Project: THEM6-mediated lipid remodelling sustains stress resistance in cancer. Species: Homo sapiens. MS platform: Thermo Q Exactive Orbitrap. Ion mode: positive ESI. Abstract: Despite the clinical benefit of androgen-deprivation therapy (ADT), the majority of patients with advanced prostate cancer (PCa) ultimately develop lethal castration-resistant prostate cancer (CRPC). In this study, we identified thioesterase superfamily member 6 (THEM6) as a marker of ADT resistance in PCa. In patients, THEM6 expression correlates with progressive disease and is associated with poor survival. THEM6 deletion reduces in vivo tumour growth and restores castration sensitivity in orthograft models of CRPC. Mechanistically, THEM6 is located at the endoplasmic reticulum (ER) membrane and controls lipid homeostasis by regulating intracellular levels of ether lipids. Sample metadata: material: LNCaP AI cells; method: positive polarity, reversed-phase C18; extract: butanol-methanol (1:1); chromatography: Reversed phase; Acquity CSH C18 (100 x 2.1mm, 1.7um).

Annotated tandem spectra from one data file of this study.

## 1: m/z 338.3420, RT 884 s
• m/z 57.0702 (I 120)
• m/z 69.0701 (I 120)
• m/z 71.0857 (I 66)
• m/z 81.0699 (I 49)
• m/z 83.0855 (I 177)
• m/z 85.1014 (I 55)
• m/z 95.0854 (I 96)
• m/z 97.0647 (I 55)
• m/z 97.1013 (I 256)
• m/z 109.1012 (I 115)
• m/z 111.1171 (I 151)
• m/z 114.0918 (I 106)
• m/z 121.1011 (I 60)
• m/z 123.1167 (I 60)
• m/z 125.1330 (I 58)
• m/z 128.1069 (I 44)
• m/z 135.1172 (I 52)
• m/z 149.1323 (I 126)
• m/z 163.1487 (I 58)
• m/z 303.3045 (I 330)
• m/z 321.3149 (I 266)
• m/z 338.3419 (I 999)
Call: Lipid FA 22:1 amide (C22H43NO, [M+H]+), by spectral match.
Annotated peaks: 338.3419 C22H44NO+ precursor; 321.3149 C22H41O+ loss of NH3; 303.3045 C22H39+ loss of H2O + NH3; 163.1487 C12H19+ loss of C10H25NO; 149.1323 C11H17+ loss of C11H27NO; 135.1172 C10H15+; 128.1069 C7H14NO+; 125.1330 C9H17+; 123.1167 C9H15+; 121.1011 C9H13+; 114.0918 C6H12NO+; 111.1171 C8H15+; 109.1012 C8H13+; 97.1013 C7H13+; 97.0647 C6H9O+; 95.0854 C7H11+; 85.1014 C6H13+; 83.0855 C6H11+; 81.0699 C6H9+; 71.0857 C5H11+; 69.0701 C5H9+; 57.0702 C4H9+

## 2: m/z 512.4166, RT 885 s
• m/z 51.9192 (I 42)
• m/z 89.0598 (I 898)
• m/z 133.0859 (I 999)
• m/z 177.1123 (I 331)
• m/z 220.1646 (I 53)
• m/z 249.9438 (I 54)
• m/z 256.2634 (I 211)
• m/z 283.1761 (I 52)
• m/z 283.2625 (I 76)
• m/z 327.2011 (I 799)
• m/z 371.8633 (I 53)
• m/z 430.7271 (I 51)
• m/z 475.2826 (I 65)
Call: The ion is C26H58NO8+. Likely class: Organooxygen compounds. Confidence 0.99.
Annotated peaks: 327.2011 C14H31O8+ loss of C12H27N; 283.1761 C12H27O7+; 256.2634 C16H34NO+; 177.1123 C8H17O4+; 133.0859 C6H13O3+; 89.0598 C4H9O2+

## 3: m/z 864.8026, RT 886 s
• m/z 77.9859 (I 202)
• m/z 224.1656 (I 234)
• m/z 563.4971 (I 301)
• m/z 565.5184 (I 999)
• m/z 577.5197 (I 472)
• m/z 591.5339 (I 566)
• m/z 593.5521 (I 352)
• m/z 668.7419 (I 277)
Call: Lipid: TG 51:1 (C54H102O6, [M+NH4]+).
Annotated peaks: 593.5521 C38H73O4+; 591.5339 C38H71O4+; 577.5197 C37H69O4+; 565.5184 C36H69O4+; 224.1656 C13H22NO2+

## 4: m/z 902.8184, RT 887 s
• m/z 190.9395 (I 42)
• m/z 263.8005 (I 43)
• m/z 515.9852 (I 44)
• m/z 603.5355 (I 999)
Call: C57H108NO6+; most likely C57H104O6 as [M+NH4]+. No structure assigned. Confidence 0.96.
Annotated peaks: 603.5355 C39H71O4+

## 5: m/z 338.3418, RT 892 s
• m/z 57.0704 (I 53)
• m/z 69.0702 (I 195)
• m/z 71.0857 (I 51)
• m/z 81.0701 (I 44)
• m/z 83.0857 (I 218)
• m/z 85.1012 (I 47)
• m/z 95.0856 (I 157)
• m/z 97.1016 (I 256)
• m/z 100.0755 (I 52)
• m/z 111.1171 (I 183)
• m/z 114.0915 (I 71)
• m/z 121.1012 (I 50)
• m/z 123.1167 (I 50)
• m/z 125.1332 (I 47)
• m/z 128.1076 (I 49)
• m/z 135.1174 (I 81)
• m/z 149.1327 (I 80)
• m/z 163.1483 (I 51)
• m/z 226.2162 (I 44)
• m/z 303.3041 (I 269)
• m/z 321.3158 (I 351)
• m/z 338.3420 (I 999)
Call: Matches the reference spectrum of FA 22:1 amide: C22H43NO, ion [M+H]+.
Annotated peaks: 338.3420 C22H44NO+ precursor; 321.3158 C22H41O+ loss of NH3; 303.3041 C22H39+ loss of H2O + NH3; 226.2162 C14H28NO+ loss of C8H16; 163.1483 C12H19+ loss of C10H25NO; 149.1327 C11H17+ loss of C11H27NO; 135.1174 C10H15+; 128.1076 C7H14NO+; 125.1332 C9H17+; 123.1167 C9H15+; 121.1012 C9H13+; 114.0915 C6H12NO+; 111.1171 C8H15+; 100.0755 C5H10NO+; 97.1016 C7H13+; 95.0856 C7H11+; 85.1012 C6H13+; 83.0857 C6H11+; 81.0701 C6H9+; 71.0857 C5H11+; 69.0702 C5H9+; 57.0704 C4H9+

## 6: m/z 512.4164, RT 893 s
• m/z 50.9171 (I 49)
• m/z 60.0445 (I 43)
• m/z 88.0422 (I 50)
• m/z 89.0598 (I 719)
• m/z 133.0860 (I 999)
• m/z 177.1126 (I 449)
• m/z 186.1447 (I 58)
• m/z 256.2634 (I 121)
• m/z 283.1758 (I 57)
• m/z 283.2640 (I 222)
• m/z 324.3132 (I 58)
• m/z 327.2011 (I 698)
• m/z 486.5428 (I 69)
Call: C26H58NO8+; most likely C26H54O8 as [M+NH4]+. No structure assigned. Confidence 0.94.
Possible structures for C26H54O8 [M+NH4]+ (probability): Dodecylheptaglycol, CCCCCCCCCCCCOCCOCCOCCOCCOCCOCCOCCO (30%); CCCCCCCCCCC(C)OCCOCCOCCOCCOCCOCCOCCO (in silico) (5%); other (65%)
Annotated peaks: 327.2011 C14H31O8+ loss of C12H27N; 283.1758 C12H27O7+; 256.2634 C16H34NO+; 177.1126 C8H17O4+; 133.0860 C6H13O3+; 89.0598 C4H9O2+

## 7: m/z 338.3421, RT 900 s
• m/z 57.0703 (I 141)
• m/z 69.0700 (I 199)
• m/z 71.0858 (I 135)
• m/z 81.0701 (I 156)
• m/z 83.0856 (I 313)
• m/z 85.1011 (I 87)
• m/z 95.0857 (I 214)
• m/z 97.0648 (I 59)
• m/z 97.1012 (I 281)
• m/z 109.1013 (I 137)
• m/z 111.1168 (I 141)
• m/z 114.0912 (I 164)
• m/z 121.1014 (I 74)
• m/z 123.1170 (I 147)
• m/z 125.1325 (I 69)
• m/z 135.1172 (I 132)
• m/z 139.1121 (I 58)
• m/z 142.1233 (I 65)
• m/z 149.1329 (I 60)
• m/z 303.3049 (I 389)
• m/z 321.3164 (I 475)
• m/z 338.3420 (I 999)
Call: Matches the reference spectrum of FA 22:1 amide: C22H43NO, ion [M+H]+. The chain is known only by its carbons and double bonds.
Annotated peaks: 338.3420 C22H44NO+ precursor; 321.3164 C22H41O+ loss of NH3; 303.3049 C22H39+ loss of H2O + NH3; 149.1329 C11H17+ loss of C11H27NO; 142.1233 C8H16NO+ loss of C14H28; 139.1121 C9H15O+ loss of C13H29N; 135.1172 C10H15+; 125.1325 C9H17+; 123.1170 C9H15+; 121.1014 C9H13+; 114.0912 C6H12NO+; 111.1168 C8H15+; 109.1013 C8H13+; 97.1012 C7H13+; 97.0648 C6H9O+; 95.0857 C7H11+; 85.1011 C6H13+; 83.0856 C6H11+; 81.0701 C6H9+; 71.0858 C5H11+; 69.0700 C5H9+; 57.0703 C4H9+

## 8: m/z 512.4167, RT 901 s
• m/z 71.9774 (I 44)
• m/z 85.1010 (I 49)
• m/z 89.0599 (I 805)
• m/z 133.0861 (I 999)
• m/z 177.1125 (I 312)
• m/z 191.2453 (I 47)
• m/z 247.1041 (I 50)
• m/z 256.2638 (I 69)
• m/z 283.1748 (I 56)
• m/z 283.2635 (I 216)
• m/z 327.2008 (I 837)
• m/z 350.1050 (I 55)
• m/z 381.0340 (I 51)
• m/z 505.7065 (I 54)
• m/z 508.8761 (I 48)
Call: C26H58NO8+; most likely C26H54O8 as [M+NH4]+. No structure assigned. Confidence 0.94.
Possible structures for C26H54O8 [M+NH4]+ (probability): Dodecylheptaglycol, CCCCCCCCCCCCOCCOCCOCCOCCOCCOCCOCCO (30%); CCCCCCCCCCC(C)OCCOCCOCCOCCOCCOCCOCCO (in silico) (5%); other (65%)
Annotated peaks: 327.2008 C14H31O8+ loss of C12H27N; 283.1748 C12H27O7+; 256.2638 C16H34NO+; 177.1125 C8H17O4+; 133.0861 C6H13O3+; 89.0599 C4H9O2+; 85.1010 C6H13+

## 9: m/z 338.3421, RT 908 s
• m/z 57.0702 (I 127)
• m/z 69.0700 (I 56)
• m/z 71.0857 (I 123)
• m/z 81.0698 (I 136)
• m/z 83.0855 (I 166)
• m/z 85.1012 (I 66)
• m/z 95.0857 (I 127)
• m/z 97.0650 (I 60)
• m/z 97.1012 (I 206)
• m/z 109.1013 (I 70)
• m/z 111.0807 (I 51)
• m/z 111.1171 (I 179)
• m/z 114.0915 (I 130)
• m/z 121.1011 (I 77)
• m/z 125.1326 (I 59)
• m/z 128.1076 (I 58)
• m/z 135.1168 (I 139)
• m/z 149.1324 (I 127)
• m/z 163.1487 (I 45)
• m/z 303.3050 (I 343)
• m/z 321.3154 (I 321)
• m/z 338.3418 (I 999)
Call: Lipid FA 22:1 amide (C22H43NO, [M+H]+), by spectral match.
Annotated peaks: 338.3418 C22H44NO+ precursor; 321.3154 C22H41O+ loss of NH3; 303.3050 C22H39+ loss of H2O + NH3; 163.1487 C12H19+ loss of C10H25NO; 149.1324 C11H17+ loss of C11H27NO; 135.1168 C10H15+; 128.1076 C7H14NO+; 125.1326 C9H17+; 121.1011 C9H13+; 114.0915 C6H12NO+; 111.1171 C8H15+; 111.0807 C7H11O+; 109.1013 C8H13+; 97.1012 C7H13+; 97.0650 C6H9O+; 95.0857 C7H11+; 85.1012 C6H13+; 83.0855 C6H11+; 81.0698 C6H9+; 71.0857 C5H11+; 69.0700 C5H9+; 57.0702 C4H9+

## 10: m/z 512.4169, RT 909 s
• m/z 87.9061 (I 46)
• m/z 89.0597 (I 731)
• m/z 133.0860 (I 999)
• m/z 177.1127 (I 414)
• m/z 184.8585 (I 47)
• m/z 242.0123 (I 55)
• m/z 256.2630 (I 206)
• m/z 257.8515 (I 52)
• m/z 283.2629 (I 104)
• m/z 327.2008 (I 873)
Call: The ion is C26H58NO8+. Likely class: Organooxygen compounds. Confidence 0.99.
Annotated peaks: 327.2008 C14H31O8+ loss of C12H27N; 256.2630 C16H34NO+; 177.1127 C8H17O4+; 133.0860 C6H13O3+; 89.0597 C4H9O2+

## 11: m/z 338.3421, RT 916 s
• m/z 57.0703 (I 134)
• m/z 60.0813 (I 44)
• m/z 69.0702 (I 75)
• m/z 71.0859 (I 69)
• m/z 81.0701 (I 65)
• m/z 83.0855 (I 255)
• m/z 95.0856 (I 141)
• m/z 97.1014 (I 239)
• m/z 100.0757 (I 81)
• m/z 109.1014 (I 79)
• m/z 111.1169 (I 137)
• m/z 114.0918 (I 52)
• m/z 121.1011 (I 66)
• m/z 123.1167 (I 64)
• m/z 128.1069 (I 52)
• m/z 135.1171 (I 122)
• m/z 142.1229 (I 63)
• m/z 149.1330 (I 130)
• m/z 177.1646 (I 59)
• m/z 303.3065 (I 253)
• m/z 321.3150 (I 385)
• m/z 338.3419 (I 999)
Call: C22H44NO+; most likely C22H43NO as [M+H]+. No structure assigned. Likely class: Fatty Acyls. Confidence 0.96.
Annotated peaks: 338.3419 C22H44NO+ precursor; 321.3150 C22H41O+ loss of NH3; 177.1646 C13H21+ loss of C9H23NO; 149.1330 C11H17+ loss of C11H27NO; 142.1229 C8H16NO+ loss of C14H28; 135.1171 C10H15+; 128.1069 C7H14NO+; 123.1167 C9H15+; 121.1011 C9H13+; 114.0918 C6H12NO+; 111.1169 C8H15+; 109.1014 C8H13+; 100.0757 C5H10NO+; 97.1014 C7H13+; 95.0856 C7H11+; 83.0855 C6H11+; 81.0701 C6H9+; 71.0859 C5H11+; 69.0702 C5H9+; 60.0813 C3H10N+; 57.0703 C4H9+

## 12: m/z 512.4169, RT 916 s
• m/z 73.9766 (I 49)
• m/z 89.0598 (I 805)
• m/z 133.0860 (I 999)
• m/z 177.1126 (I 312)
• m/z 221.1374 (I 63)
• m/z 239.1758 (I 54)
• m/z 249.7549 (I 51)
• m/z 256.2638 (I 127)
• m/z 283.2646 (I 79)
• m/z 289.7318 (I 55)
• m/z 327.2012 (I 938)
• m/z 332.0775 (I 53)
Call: C26H58NO8+; most likely C26H54O8 as [M+NH4]+. No structure assigned. Likely class: Organooxygen compounds. Confidence 0.94.
Possible structures for C26H54O8 [M+NH4]+ (probability): Dodecylheptaglycol, CCCCCCCCCCCCOCCOCCOCCOCCOCCOCCOCCO (30%); CCCCCCCCCCC(C)OCCOCCOCCOCCOCCOCCOCCO (in silico) (5%); other (65%)
Annotated peaks: 327.2012 C14H31O8+ loss of C12H27N; 256.2638 C16H34NO+; 177.1126 C8H17O4+; 133.0860 C6H13O3+; 89.0598 C4H9O2+

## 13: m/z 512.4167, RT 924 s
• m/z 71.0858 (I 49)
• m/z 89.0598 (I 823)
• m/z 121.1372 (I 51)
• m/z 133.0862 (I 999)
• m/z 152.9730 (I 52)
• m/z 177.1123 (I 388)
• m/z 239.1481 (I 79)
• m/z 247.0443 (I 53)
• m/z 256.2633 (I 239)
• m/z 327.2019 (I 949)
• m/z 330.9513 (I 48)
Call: The ion is C26H58NO8+. Confidence 0.99.
Annotated peaks: 327.2019 C14H31O8+ loss of C12H27N; 256.2633 C16H34NO+; 177.1123 C8H17O4+; 133.0862 C6H13O3+; 89.0598 C4H9O2+; 71.0858 C5H11+

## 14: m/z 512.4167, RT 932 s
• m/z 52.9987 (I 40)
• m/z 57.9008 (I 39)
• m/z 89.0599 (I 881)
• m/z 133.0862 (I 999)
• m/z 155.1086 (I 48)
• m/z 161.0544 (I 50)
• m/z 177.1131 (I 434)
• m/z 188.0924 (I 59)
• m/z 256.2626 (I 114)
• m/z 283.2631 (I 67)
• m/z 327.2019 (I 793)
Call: C26H58NO8+; most likely C26H54O8 as [M+NH4]+. No structure assigned. Confidence 0.95.
Possible structures for C26H54O8 [M+NH4]+ (probability): Dodecylheptaglycol, CCCCCCCCCCCCOCCOCCOCCOCCOCCOCCOCCO (30%); CCCCCCCCCCC(C)OCCOCCOCCOCCOCCOCCOCCO (in silico) (5%); other (65%)
Annotated peaks: 327.2019 C14H31O8+ loss of C12H27N; 188.0924 C8H14NO4+; 177.1131 C8H17O4+; 133.0862 C6H13O3+; 89.0599 C4H9O2+

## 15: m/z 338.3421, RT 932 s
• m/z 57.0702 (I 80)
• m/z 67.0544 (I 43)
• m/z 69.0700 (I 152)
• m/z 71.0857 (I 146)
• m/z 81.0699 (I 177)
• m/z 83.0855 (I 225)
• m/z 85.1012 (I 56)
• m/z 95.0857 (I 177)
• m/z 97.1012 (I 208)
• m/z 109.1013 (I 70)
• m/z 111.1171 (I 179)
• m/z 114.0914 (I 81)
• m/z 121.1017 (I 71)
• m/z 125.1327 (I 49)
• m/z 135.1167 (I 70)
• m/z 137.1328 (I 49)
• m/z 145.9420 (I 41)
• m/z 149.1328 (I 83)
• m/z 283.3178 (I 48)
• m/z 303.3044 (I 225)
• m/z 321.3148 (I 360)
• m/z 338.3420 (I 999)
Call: [M+H]+ of FA 22:1 amide, C22H43NO. Confidence 0.97.
Annotated peaks: 338.3420 C22H44NO+ precursor; 321.3148 C22H41O+ loss of NH3; 303.3044 C22H39+ loss of H2O + NH3; 149.1328 C11H17+ loss of C11H27NO; 137.1328 C10H17+; 135.1167 C10H15+; 125.1327 C9H17+; 121.1017 C9H13+; 114.0914 C6H12NO+; 111.1171 C8H15+; 109.1013 C8H13+; 97.1012 C7H13+; 95.0857 C7H11+; 85.1012 C6H13+; 83.0855 C6H11+; 81.0699 C6H9+; 71.0857 C5H11+; 69.0700 C5H9+; 67.0544 C5H7+; 57.0702 C4H9+

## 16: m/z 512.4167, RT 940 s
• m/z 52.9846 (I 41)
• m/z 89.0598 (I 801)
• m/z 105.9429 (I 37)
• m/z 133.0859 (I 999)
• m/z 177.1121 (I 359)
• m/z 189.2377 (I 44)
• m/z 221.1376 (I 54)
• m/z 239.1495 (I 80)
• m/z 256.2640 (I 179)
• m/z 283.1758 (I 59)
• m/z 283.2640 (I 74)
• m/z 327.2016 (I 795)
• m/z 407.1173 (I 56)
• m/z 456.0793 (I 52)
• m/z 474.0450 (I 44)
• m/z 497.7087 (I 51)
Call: C26H58NO8+; most likely C26H54O8 as [M+NH4]+. No structure assigned. Confidence 0.94.
Possible structures for C26H54O8 [M+NH4]+ (probability): Dodecylheptaglycol, CCCCCCCCCCCCOCCOCCOCCOCCOCCOCCOCCO (30%); CCCCCCCCCCC(C)OCCOCCOCCOCCOCCOCCOCCO (in silico) (5%); other (65%)
Annotated peaks: 327.2016 C14H31O8+ loss of C12H27N; 283.1758 C12H27O7+; 256.2640 C16H34NO+; 239.1495 C10H23O6+; 221.1376 C10H21O5+; 177.1121 C8H17O4+; 133.0859 C6H13O3+; 89.0598 C4H9O2+

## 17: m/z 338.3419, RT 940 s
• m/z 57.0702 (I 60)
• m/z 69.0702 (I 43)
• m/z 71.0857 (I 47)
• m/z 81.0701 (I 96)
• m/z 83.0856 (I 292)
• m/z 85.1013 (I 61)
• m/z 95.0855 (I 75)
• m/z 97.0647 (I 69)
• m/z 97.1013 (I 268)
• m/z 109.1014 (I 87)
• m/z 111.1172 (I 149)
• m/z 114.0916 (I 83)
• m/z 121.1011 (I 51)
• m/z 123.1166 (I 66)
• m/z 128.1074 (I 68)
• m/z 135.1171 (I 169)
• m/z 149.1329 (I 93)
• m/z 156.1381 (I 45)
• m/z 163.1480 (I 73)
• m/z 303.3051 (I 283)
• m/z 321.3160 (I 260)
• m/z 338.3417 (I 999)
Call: C22H44NO+; most likely C22H43NO as [M+H]+. No structure assigned. Confidence 0.96.
Annotated peaks: 338.3417 C22H44NO+ precursor; 321.3160 C22H41O+ loss of NH3; 303.3051 C22H39+ loss of H2O + NH3; 163.1480 C12H19+ loss of C10H25NO; 156.1381 C9H18NO+ loss of C13H26; 149.1329 C11H17+ loss of C11H27NO; 135.1171 C10H15+; 128.1074 C7H14NO+; 123.1166 C9H15+; 121.1011 C9H13+; 114.0916 C6H12NO+; 111.1172 C8H15+; 109.1014 C8H13+; 97.1013 C7H13+; 97.0647 C6H9O+; 95.0855 C7H11+; 85.1013 C6H13+; 83.0856 C6H11+; 81.0701 C6H9+; 71.0857 C5H11+; 69.0702 C5H9+; 57.0702 C4H9+

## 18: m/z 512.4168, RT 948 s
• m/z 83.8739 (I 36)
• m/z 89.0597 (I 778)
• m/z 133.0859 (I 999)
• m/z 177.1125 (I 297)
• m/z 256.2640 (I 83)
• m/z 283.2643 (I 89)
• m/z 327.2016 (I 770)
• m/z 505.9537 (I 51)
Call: C26H58NO8+; most likely C26H54O8 as [M+NH4]+. No structure assigned. Likely class: Organooxygen compounds. Confidence 0.95.
Possible structures for C26H54O8 [M+NH4]+ (probability): Dodecylheptaglycol, CCCCCCCCCCCCOCCOCCOCCOCCOCCOCCOCCO (30%); CCCCCCCCCCC(C)OCCOCCOCCOCCOCCOCCOCCO (in silico) (5%); other (65%)
Annotated peaks: 327.2016 C14H31O8+ loss of C12H27N; 256.2640 C16H34NO+; 177.1125 C8H17O4+; 133.0859 C6H13O3+; 89.0597 C4H9O2+

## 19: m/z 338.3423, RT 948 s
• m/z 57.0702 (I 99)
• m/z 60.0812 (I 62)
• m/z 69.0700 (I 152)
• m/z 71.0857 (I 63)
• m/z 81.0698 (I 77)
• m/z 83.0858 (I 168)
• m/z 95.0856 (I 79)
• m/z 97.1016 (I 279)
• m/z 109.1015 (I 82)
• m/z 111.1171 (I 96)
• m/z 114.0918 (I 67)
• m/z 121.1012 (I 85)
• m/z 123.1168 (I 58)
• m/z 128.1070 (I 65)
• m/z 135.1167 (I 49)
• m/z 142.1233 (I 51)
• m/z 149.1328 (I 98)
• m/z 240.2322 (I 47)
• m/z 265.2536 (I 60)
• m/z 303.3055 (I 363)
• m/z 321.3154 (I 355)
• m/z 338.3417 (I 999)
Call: [M+H]+ of FA 22:1 amide, C22H43NO. Confidence 0.97.
Annotated peaks: 338.3417 C22H44NO+ precursor; 321.3154 C22H41O+ loss of NH3; 303.3055 C22H39+ loss of H2O + NH3; 265.2536 C18H33O+ loss of C4H11N; 240.2322 C15H30NO+ loss of C7H14; 149.1328 C11H17+ loss of C11H27NO; 142.1233 C8H16NO+ loss of C14H28; 135.1167 C10H15+; 128.1070 C7H14NO+; 123.1168 C9H15+; 121.1012 C9H13+; 114.0918 C6H12NO+; 111.1171 C8H15+; 109.1015 C8H13+; 97.1016 C7H13+; 95.0856 C7H11+; 83.0858 C6H11+; 81.0698 C6H9+; 71.0857 C5H11+; 69.0700 C5H9+; 60.0812 C3H10N+; 57.0702 C4H9+

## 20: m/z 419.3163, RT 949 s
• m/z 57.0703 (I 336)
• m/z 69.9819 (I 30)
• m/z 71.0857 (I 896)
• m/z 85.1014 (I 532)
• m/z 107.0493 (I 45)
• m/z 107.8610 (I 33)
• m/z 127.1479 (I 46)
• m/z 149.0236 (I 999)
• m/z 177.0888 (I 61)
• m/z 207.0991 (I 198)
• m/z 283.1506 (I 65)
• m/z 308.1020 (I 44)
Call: Formula C26H42O4 ([M+H]+), rings plus double bonds: 6. No structure assigned.
Annotated peaks: 149.0236 C8H5O3+; 127.1479 C9H19+; 107.0493 C7H7O+; 85.1014 C6H13+; 71.0857 C5H11+; 57.0703 C4H9+

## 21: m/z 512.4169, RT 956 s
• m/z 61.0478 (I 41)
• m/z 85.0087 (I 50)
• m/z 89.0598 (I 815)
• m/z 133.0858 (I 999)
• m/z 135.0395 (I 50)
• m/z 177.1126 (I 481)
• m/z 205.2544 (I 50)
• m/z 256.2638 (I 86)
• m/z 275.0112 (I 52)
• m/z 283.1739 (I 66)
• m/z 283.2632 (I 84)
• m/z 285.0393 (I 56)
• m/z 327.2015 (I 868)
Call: C26H58NO8+; most likely C26H54O8 as [M+NH4]+. No structure assigned. Confidence 0.95.
Possible structures for C26H54O8 [M+NH4]+ (probability): Dodecylheptaglycol, CCCCCCCCCCCCOCCOCCOCCOCCOCCOCCOCCO (30%); CCCCCCCCCCC(C)OCCOCCOCCOCCOCCOCCOCCO (in silico) (5%); other (65%)
Annotated peaks: 327.2015 C14H31O8+ loss of C12H27N; 256.2638 C16H34NO+; 177.1126 C8H17O4+; 133.0858 C6H13O3+; 89.0598 C4H9O2+

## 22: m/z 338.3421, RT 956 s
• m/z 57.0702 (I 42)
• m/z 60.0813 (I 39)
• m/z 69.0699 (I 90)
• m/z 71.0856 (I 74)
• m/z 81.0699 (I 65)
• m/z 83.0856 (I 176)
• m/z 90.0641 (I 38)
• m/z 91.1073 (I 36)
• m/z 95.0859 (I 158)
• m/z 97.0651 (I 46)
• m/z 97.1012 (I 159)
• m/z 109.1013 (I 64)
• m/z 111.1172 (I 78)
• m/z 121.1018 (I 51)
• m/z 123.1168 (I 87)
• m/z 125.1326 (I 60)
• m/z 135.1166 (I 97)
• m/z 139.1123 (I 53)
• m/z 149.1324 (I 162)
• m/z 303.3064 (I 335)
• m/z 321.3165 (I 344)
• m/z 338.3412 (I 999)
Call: C22H44NO+; most likely C22H43NO as [M+H]+. No structure assigned. Confidence 0.95.
Annotated peaks: 338.3412 C22H44NO+ precursor; 321.3165 C22H41O+ loss of NH3; 149.1324 C11H17+ loss of C11H27NO; 139.1123 C9H15O+ loss of C13H29N; 135.1166 C10H15+; 125.1326 C9H17+; 123.1168 C9H15+; 121.1018 C9H13+; 111.1172 C8H15+; 109.1013 C8H13+; 97.1012 C7H13+; 97.0651 C6H9O+; 95.0859 C7H11+; 83.0856 C6H11+; 81.0699 C6H9+; 71.0856 C5H11+; 69.0699 C5H9+; 60.0813 C3H10N+; 57.0702 C4H9+

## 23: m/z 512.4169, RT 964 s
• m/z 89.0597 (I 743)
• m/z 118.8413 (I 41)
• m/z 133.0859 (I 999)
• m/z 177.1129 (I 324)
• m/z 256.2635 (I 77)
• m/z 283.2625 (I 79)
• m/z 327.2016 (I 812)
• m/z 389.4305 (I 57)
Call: C26H58NO8+; most likely C26H54O8 as [M+NH4]+. No structure assigned. Likely class: Organooxygen compounds. Confidence 0.95.
Possible structures for C26H54O8 [M+NH4]+ (probability): Dodecylheptaglycol, CCCCCCCCCCCCOCCOCCOCCOCCOCCOCCOCCO (30%); CCCCCCCCCCC(C)OCCOCCOCCOCCOCCOCCOCCO (in silico) (5%); other (65%)
Annotated peaks: 327.2016 C14H31O8+ loss of C12H27N; 256.2635 C16H34NO+; 177.1129 C8H17O4+; 133.0859 C6H13O3+; 89.0597 C4H9O2+

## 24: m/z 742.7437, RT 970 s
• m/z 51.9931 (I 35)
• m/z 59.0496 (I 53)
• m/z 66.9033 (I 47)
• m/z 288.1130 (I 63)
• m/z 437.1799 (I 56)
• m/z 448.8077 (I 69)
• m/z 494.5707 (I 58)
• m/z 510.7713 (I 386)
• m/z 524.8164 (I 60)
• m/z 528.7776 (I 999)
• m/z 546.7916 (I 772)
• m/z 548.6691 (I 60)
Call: No annotation.

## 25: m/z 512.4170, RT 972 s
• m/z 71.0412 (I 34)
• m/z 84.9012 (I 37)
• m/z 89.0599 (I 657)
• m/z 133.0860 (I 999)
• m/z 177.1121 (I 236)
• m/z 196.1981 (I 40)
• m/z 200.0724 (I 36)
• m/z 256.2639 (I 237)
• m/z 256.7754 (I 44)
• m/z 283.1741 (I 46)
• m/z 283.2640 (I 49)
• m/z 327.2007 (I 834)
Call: The ion is C26H58NO8+. Confidence 0.99.
Annotated peaks: 327.2007 C14H31O8+ loss of C12H27N; 256.2639 C16H34NO+; 177.1121 C8H17O4+; 133.0860 C6H13O3+; 89.0599 C4H9O2+
